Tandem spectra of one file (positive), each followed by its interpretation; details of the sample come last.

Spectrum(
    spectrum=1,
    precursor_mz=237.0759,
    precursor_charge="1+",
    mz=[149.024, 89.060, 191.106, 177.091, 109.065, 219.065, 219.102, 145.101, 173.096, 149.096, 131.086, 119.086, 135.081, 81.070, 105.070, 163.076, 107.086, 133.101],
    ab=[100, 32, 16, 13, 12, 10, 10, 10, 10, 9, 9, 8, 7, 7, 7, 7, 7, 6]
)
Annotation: Likely formula C12H12O5 ([M+H]+, ion C12H13O5+). Observed at 4.5 min.

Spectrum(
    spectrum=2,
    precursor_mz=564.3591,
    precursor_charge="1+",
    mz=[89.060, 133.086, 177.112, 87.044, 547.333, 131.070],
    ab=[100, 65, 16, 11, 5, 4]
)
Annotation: [M+NH4]+, C24H50O13, OCCOCCOCCOCCOCCOCCOCCOCCOCCOCCOCCOCCO, dodecaethylene glycol [level 2]. Observed at 4.5 min.

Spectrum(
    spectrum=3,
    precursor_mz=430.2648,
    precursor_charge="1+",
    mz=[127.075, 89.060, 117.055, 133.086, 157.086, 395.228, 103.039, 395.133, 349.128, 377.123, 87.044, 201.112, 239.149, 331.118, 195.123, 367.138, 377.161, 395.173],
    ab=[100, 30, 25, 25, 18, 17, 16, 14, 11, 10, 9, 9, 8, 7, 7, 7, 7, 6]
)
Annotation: Likely formula C18H36O10 ([M+NH4]+, ion C18H40NO10+). Observed at 4.5 min.

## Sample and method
Source given for the study: environmental samples
Instrument: Q Exactive
Study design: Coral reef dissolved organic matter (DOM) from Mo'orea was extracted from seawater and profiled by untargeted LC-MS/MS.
Setting: coral reef, Mo'orea
Method: Q Exactive LC-MS/MS, PPL extract
Material: seawater DOM (PPL extract)
Dataset: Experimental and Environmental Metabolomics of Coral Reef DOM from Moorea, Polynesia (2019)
